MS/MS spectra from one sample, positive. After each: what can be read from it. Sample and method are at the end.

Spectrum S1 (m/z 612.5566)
313.2730 545 C19H37O3+
314.2750 35
339.2885 492 C21H39O3+
340.2908 32
577.5190 999 C37H69O4+ (H2O + NH3 lost)
578.5211 115
Annotation: diacylglycerol; DG 16:0_18:1; C37H70O5; [M+NH4]+. Chain lengths come from the fragments; sn-positions and double-bond positions are open. Retention time: 966 s.

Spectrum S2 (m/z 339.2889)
55.0553 620
57.0333 589 C3H5O+
57.0701 266 C4H9+
69.0692 276 C5H9+
83.0859 443 C6H11+
95.0862 876 C7H11+
97.0647 256 C6H9O+
97.1004 314 C7H13+
121.1017 250 C9H13+
339.2871 999 C21H39O3+ precursor
Annotation: The ion is C21H39O3+. Class: Glycerolipids. (p = 1.00). Retention time: 987 s.

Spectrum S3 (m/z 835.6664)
86.0969 22 C5H12N+
146.9811 7 C2H5NaO4P+
652.5988 34
776.5909 147 C44H84NNaO6P+ (C3H9N lost)
777.5919 13
835.6656 999 C47H93N2NaO6P+ precursor
Annotation: [M+Na]+ of SM 42:2;O2, C47H93N2O6P. (p = 0.98). Retention time: 1012 s.

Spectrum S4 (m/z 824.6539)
86.0959 18
184.0727 839 C5H15NO4P+
824.6523 999 C48H91NO7P+ precursor
Annotation: [M+H]+ of PC O-40:4, C48H90NO7P. (p = 0.93). Retention time: 1004 s.

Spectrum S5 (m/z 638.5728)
265.2524 33
339.2887 999 C21H39O3+
340.2921 77
603.5342 824 C39H71O4+ (H2O + NH3 lost)
604.5366 103
Annotation: Level 3: DG 18:1_18:1 | C39H72O5 | [M+NH4]+. Chain lengths come from the fragments; sn-positions and double-bond positions are open. Retention time: 982 s.

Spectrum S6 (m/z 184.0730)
45.0338 93 C2H5O+
60.0812 171 C3H10N+
71.0737 109
80.9724 46
86.0967 999 C5H12N+ (H3PO4 lost)
98.9848 69 H4O4P+ (C5H11N lost)
104.1055 62
124.9995 780 C2H6O4P+ (C3H9N lost)
166.0600 77
184.0723 312 C5H15NO4P+ precursor
Annotation: The ion is C5H15NO4P+. (p = 1.00). Retention time: 989 s.

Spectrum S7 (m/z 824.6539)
86.0963 21
184.0728 999 C5H15NO4P+
765.5391 36
824.6494 991 C48H91NO7P+ precursor
Annotation: [M+H]+ of PC O-40:4, C48H90NO7P (rule-based lipid annotation). Retention time: 971 s.

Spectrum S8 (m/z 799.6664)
184.0720 999 C5H15NO4P+
185.0771 66
233.1687 21
799.6666 361 C46H92N2O6P+ precursor
Annotation: Level 3: SM 41:2;O2 | C46H91N2O6P | [M+H]+. Retention time: 999 s.

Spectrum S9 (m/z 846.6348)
57.0696 11 C4H9+
71.0730 7
71.0854 12 C5H11+
86.0963 27 C5H12N+
146.9821 11 C2H5NaO4P+
663.5703 17
664.5630 5
787.5601 171 C45H81NaO7P+ (C3H9N lost)
788.5660 20
846.6334 999 C48H90NNaO7P+ precursor
Annotation: Likely formula C48H90NO7P ([M+Na]+, ion C48H90NNaO7P+). Class: Glycerophospholipids. (p = 0.96). Retention time: 1003 s.

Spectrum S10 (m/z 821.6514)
86.0963 39 C5H12N+
146.9809 8 C2H5NaO4P+
184.0725 53
638.5839 47
762.5760 149 C43H82NNaO6P+ (C3H9N lost)
763.5792 19
821.6502 999 C46H91N2NaO6P+ precursor
Annotation: Likely formula C46H91N2O6P ([M+Na]+, ion C46H91N2NaO6P+). Class: Sphingolipids. (p = 0.97). Retention time: 962 s.

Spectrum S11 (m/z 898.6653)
67.0544 8 C5H7+
86.0963 13 C5H12N+
146.9821 10 C2H5NaO4P+
693.6150 7
715.5966 14
839.5895 115 C49H85NaO7P+ (C3H9N lost)
840.5869 13 C48H84NNaO7P+ (C4H10 lost)
898.6632 999 C52H94NNaO7P+ precursor
Annotation: Likely formula C52H94NO7P ([M+Na]+, ion C52H94NNaO7P+). Class: Glycerophospholipids. (p = 0.97). Retention time: 1036 s.

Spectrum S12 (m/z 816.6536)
184.0726 999 C5H15NO4P+
185.0758 95
186.0767 63
816.6505 786 C46H91NO8P+ precursor
Annotation: Likely formula C46H90NO8P ([M+H]+, ion C46H91NO8P+). Class: Glycerophospholipids. (p = 1.00). Retention time: 1009 s.

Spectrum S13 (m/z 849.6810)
74.0960 10 C4H12N+
86.0974 27
146.9793 10
173.8062 9
184.0719 69
666.6159 38
782.5539 9
790.6046 144 C45H86NNaO6P+ (C3H9N lost)
791.6081 20
849.6802 999 C48H95N2NaO6P+ precursor
Annotation: [M+Na]+ of SM 43:2;O2, C48H95N2O6P. (p = 0.92). Retention time: 1038 s.

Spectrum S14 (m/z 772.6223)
86.0961 22
184.0729 999 C5H15NO4P+
631.6223 42
713.5351 24
772.6183 754 C44H87NO7P+ precursor
Annotation: [M+H]+ of PC O-36:2, C44H86NO7P (rule-based lipid annotation). Sum composition; the individual chains are not resolved. Retention time: 972 s.

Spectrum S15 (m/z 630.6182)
250.2506 51
262.2520 999 C18H32N+
263.2545 57
280.2614 138 C18H34NO+
368.3860 30
600.6042 28
612.6069 121 C42H78NO+ (H2O lost)
630.6182 615 C42H80NO2+ precursor
Annotation: The ion is C42H80NO2+. (p = 1.00). Retention time: 1040 s.

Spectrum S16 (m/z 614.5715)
57.0694 76 C4H9+
69.0690 73 C5H9+
71.0862 54 C5H11+
137.1309 55
313.2729 999 C19H37O3+
314.2809 102
341.3046 569 C21H41O3+
342.3103 85
546.3436 73
579.5335 930 C37H71O4+ (H2O + NH3 lost)
Annotation: Fragments are those of a diacylglycerol. Mass fits DG 16:0_18:0, C37H72O5, as [M+NH4]+. Branching and the place of the chain on the backbone are not determined. Retention time: 1038 s.

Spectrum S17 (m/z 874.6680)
60.0823 26
104.1081 25
184.0729 898 C5H15NO4P+
796.6726 18
851.6298 38
852.1439 23
874.6664 999 C52H93NO7P+ precursor
Annotation: ether phosphatidylcholine; PC O-44:7; C52H92NO7P; [M+H]+. Only the total of carbons and double bonds is known. Retention time: 997 s.

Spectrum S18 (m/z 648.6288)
60.0444 29
252.2659 49
264.2678 999 C18H34N+
265.2712 47
282.2784 109 C18H36NO+
600.6074 44 C41H78NO+ (CH4O2 lost)
612.6059 166 C42H78NO+ (2 H2O lost)
613.6014 22
630.6166 840 C42H80NO2+ (H2O lost)
631.6192 127
Annotation: Fragments are those of a ceramide. Mass fits Cer 18:1;O2/24:1, C42H81NO3, as [M+H]+. Retention time: 1024 s.

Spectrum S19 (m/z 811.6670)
86.0959 34
184.0731 999 C5H15NO4P+
185.0753 46
628.5929 29
752.5800 81
793.6747 29
811.6580 809 C47H92N2O6P+ precursor
Annotation: sphingomyelin; SM 42:3;O2; C47H91N2O6P; [M+H]+. Only the total of carbons and double bonds is known. Retention time: 978 s.

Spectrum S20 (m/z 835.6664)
74.0937 11
86.0964 36 C5H12N+
146.9828 15
184.0727 133
652.6086 48
776.5291 15
776.5881 173 C44H84NNaO6P+ (C3H9N lost)
777.5872 25 C43H83N2NaO6P+ (C4H10 lost)
824.6440 11
835.6631 999 C47H93N2NaO6P+ precursor
Annotation: [M+Na]+ of SM 42:2;O2, C47H93N2O6P. (p = 0.92). Retention time: 978 s.

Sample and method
Source: Homo sapiens
Instrument: 6545 Q-TOF LC/MS
Data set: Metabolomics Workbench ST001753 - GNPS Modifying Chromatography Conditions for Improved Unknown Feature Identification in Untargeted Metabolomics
